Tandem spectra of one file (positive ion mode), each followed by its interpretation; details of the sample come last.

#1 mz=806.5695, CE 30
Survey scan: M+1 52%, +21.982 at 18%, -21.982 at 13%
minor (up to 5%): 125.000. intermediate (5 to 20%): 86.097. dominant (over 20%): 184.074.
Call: [M+H]+ of PC 38:6, C46H80NO8P. (p = 0.98). RT = 4.8 min.
Peak assignments: m/z 86.097 C5H12N+ | m/z 184.074 C5H15NO4P+

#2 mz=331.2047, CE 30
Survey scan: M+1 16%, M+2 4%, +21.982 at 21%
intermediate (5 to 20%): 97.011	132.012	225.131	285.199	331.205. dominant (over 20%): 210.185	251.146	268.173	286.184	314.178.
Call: Composition C16H31N2O3S+; not identified further. (p = 0.96). RT = 4.9 min.
Peak assignments: m/z 97.011 C5H5S+ | m/z 132.012 C4H6NO2S+ | m/z 210.185 C13H24NO+ | m/z 225.131 C13H21OS+ | m/z 251.146 C15H23OS+ loss of CH8N2O2 | m/z 268.173 C15H26NOS+ loss of CH5NO2 | m/z 285.199 C15H29N2OS+ loss of CH2O2 | m/z 286.184 C15H28NO2S+ loss of CH3NO | m/z 331.205 C16H31N2O3S+ precursor

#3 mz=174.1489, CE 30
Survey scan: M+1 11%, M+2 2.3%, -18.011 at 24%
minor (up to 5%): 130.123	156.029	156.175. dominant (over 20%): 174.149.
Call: Composition C9H20NO2+; not identified further. (p = 0.99). RT = 4.8 min.
Peak assignments: m/z 130.123 C7H16NO+ loss of C2H4O | m/z 174.149 C9H20NO2+ precursor

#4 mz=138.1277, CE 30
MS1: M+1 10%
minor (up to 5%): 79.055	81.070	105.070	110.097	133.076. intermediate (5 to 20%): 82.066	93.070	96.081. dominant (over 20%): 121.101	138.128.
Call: Composition C9H16N+; not identified further. (p = 1.00). RT = 4.9 min.
Peak assignments: m/z 79.055 C6H7+ loss of C3H9N | m/z 81.070 C6H9+ loss of C3H7N | m/z 82.066 C5H8N+ loss of C4H8 | m/z 93.070 C7H9+ loss of C2H7N | m/z 96.081 C6H10N+ loss of C3H6 | m/z 110.097 C7H12N+ loss of C2H4 | m/z 121.101 C9H13+ loss of NH3 | m/z 138.128 C9H16N+ precursor

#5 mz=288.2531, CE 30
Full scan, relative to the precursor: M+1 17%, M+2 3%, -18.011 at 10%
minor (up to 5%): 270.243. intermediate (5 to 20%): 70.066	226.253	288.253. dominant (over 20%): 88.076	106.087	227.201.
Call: Lauryl diethanolamide, C16H33NO3, [M+H]+, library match (level 2). SMILES CCCCCCCCCCCC(=O)N(CCO)CCO Chain, branch and double-bond positions are not determined. RT = 4.9 min.
Peak assignments: m/z 70.066 C4H8N+ | m/z 88.076 C4H10NO+ | m/z 106.087 C4H12NO2+ | m/z 227.201 C14H27O2+ loss of C2H7NO | m/z 270.243 C16H32NO2+ loss of H2O | m/z 288.253 C16H34NO3+ precursor

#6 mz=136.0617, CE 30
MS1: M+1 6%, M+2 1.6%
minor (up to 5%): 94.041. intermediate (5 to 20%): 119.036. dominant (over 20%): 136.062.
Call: Composition C5H6N5+; not identified further. Possibly formed in the source. (p = 1.00). RT = 4.8 min.
Peak assignments: m/z 94.041 C4H4N3+ loss of CH2N2 | m/z 119.036 C5H3N4+ loss of NH3 | m/z 136.062 C5H6N5+ precursor

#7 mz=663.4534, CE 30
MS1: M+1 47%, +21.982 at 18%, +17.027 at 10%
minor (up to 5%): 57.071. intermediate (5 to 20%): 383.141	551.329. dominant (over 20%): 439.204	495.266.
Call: Not annotated. RT = 4.8 min

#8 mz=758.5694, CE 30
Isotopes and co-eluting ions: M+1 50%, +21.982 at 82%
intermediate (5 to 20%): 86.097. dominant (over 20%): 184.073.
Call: [M+H]+ of PC 34:2, C42H80NO8P. (p = 0.99). RT = 4.8 min.
Peak assignments: m/z 86.097 C5H12N+ | m/z 184.073 C5H15NO4P+

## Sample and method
Organism or sample type: Mus musculus
Mass spectrometer: Thermo Q Exactive HF-X Orbitrap
Sample metadata: material: Liver; extract: acetonitrile/methanol/water 4/4/2; genotype: wild type; method: HILIC positive mode; treatment: fed (control)
Title: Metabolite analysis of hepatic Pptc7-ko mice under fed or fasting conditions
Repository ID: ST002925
